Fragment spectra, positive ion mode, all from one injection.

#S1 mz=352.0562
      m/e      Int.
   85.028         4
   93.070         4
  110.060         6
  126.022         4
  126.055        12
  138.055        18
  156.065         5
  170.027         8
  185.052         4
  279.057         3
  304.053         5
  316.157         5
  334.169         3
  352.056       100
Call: Peaks explained: 138.055 C7H8NO2+, 126.055 C6H8NO2+. Formula only (level 4): ion C15H12F2N3O3S+; adduct uncertain. Observed at 213 s.

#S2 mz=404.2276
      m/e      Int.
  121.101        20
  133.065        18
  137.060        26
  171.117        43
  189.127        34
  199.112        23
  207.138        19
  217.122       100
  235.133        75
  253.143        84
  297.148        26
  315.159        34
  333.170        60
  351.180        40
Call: Likely formula C19H30O8 ([M+NH4]+, ion C19H34NO8+). Observed at 216 s.

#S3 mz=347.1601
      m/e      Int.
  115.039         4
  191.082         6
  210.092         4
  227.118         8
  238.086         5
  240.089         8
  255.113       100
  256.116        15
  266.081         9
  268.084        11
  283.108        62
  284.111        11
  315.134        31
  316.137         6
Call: Main product ions: 315.134 C17H19N2O4+, 283.108 C16H15N2O3+, 266.081 C16H12NO3+, 255.113 C15H15N2O2+, 227.118 C14H15N2O+, 191.082 C10H11N2O2+. Likely formula C18H22N2O5 ([M+H]+, ion C18H23N2O5+). Observed at 217 s.

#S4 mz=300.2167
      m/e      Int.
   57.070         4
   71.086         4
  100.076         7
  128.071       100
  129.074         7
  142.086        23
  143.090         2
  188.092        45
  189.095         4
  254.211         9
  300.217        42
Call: Main product ions: 254.211 C15H28NO2+, 188.092 C8H14NO4+, 142.086 C7H12NO2+, 128.071 C6H10NO2+. Likely formula C16H29NO4 ([M+H]+, ion C16H30NO4+). Observed at 225 s.
Structure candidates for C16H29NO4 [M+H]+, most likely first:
- 4-(2-ethylhexoxy)-4-oxo-2-pyrrolidin-1-ylbutanoic acid, CCCCC(CC)COC(=O)CC(C(=O)O)N1CCCC1, p=22%
- CCCCC(CC)COC(=O)CCN1CCCC1C(=O)O (in silico), p=8%
- something else, p=70%

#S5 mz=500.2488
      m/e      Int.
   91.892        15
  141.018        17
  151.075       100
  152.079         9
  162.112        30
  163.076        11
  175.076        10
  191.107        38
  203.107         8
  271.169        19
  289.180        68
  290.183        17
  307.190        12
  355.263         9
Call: Assigned ions: 289.180 C18H25O3+, 271.169 C18H23O2+, 191.107 C12H15O2+, 162.112 C7H16NO3+, 151.075 C9H11O2+, 141.018 C6H5O4+. The ion is C24H38NO10+. Observed at 227 s.

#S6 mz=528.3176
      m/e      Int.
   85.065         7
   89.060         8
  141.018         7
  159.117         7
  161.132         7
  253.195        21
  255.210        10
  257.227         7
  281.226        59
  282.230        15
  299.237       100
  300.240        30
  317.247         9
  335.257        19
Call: Main product ions: 335.257 C21H35O3+, 317.247 C21H33O2+, 299.237 C21H31O+, 281.226 C21H29+, 255.210 C19H27+, 253.195 C19H25+. Likely formula C27H42O9 ([M+NH4]+, ion C27H46NO9+). Observed at 228 s.

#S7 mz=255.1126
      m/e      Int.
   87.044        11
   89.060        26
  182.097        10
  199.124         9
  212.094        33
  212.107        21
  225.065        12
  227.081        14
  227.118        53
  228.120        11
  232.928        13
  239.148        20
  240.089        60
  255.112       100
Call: Likely formula C15H14N2O2 ([M+H]+, ion C15H15N2O2+). Observed at 231 s.

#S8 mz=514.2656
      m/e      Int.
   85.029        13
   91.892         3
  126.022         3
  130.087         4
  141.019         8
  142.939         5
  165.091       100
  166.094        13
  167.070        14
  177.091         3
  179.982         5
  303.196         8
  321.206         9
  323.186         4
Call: Fragments: 321.206 C19H29O4+, 303.196 C19H27O3+, 167.070 C9H11O3+, 165.091 C10H13O2+, 141.019 C6H5O4+, 85.029 C4H5O2+. Likely formula C25H36O10 ([M+NH4]+, ion C25H40NO10+). Observed at 232 s.
Structure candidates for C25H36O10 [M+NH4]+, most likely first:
- alpha-CMBHC glucuronide, Cc1c(C)c2c(c(C)c1OC1OC(C(=O)O)C(O)C(O)C1O)CCC(C)(CCCC(C)C(=O)O)O2, p=16%
- something else, p=84%

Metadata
Species: Homo sapiens
Instrument: Q Exactive
Preparation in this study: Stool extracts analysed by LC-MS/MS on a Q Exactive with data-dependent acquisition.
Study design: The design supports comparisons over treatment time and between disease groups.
Time: week 0
Material: feces
Clinical group: Crohn's disease
Title: Untargeted Metabolomics Samples UCSD
Repository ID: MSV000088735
